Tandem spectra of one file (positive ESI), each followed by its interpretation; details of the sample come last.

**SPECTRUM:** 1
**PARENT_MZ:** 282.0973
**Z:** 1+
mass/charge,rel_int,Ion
81.069,4,C6H9+
88.039,24,C3H6NO2+
93.069,31,C7H9+
95.084,4,C7H11+
107.049,32,C7H7O+
120.080,6,C8H10N+
121.064,100,C8H9O+
149.059,38,C9H9O2+
176.070,5,C10H10NO2+
Ion C13H16NO6+, likely [M+H]+ of C13H15NO6; structure open. Elutes at 8.3 min.

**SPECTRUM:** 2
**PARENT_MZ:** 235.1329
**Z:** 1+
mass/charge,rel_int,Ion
91.054,11,C7H7+
93.070,7,C7H9+
105.069,18,C8H9+
117.069,29,C9H9+
119.085,15,C9H11+
129.069,18,C10H9+
131.085,54,C10H11+
143.085,25,C11H11+
144.093,7,
145.065,6,C10H9O+
145.101,61,C11H13+
149.060,6,
156.093,15,
157.065,7,
157.101,26,C12H13+
158.108,9,
159.117,45,C12H15+
171.116,25,
173.132,61,
187.111,100,C13H15O+
199.111,9,
205.122,34,C13H17O2+
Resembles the [M+H]+ spectrum of Arglabin (C=C1C(=O)OC2C1CCC1(C)OC13CC=C(C)C23, m/z 247.1329); the precursor differs by -C. (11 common, 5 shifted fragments) Likely C14H18O3, observed as [M+H]+. The scaffold is a hypothesis. Elutes at 8.3 min.

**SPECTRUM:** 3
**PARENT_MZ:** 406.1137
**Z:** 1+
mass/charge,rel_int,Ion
106.028,8,C6H4NO+
121.028,100,C7H5O2+
124.039,18,C6H6NO2+
187.178,7,
257.796,6,
268.081,31,C12H14NO6+
282.275,6,
Ion C19H20NO9+, likely [M+H]+ of C19H19NO9; structure open. Elutes at 8.3 min.
Structure candidates for C19H19NO9 [M+H]+, most likely first: O=C(OCC1OC(OC(=O)c2ccc(O)cc2)C(O)C(O)C1O)c1cccnc1 (in silico) 16%; O=C(OCC1OC(OC(=O)c2cccnc2)C(O)C(O)C1O)c1ccc(O)cc1 (in silico) 3%; none of these 81%

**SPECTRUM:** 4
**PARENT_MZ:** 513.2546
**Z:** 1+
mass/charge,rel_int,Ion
93.069,5,C7H9+
95.085,5,C7H11+
107.085,6,C8H11+
111.080,5,C7H11O+
119.085,9,C9H11+
133.101,13,C10H13+
135.116,23,C10H15+
137.096,7,C9H13O+
147.081,5,C10H11O+
147.116,6,C11H15+
149.132,12,C11H17+
153.127,11,C10H17O+
163.148,26,C12H19+
173.132,23,C13H17+
191.143,73,C13H19O+
207.101,15,C12H15O3+
209.132,8,C16H17+
209.153,100,C13H21O2+
227.163,7,C13H23O3+
283.189,8,C16H27O4+
301.201,22,C16H29O5+
478.365,6,
Level 4: C22H40O13 | [M+H]+. Elutes at 8.3 min.

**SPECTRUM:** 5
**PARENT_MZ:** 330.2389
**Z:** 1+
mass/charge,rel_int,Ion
86.096,12,C5H12N+
121.873,4,
132.101,9,C6H14NO2+
171.149,100,C9H19N2O+
231.170,10,C11H23N2O3+
269.082,5,
315.086,6,
Ion C16H32N3O4+, likely [M+H]+ of C16H31N3O4; structure open. Elutes at 8.3 min.
Structure candidates for C16H31N3O4 [M+H]+, most likely first: Val-Val-Ile, CCC(C)C(NC(=O)C(NC(=O)C(N)C(C)C)C(C)C)C(=O)O 25%; Val-Val-Leu, CC(C)CC(NC(=O)C(NC(=O)C(N)C(C)C)C(C)C)C(=O)O 16%; none of these 59%

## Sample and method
Organism or sample type: Sorghum bicolor
MS platform: Orbitrap Fusion
Study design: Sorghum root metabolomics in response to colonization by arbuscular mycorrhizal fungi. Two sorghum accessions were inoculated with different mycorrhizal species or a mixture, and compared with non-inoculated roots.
This injection: method: HSS T3 reversed-phase LC, positive ESI, Orbitrap Fusion; strain: accession PI29; material: root
Dataset: Sorghum Root Metabolomics
Accession: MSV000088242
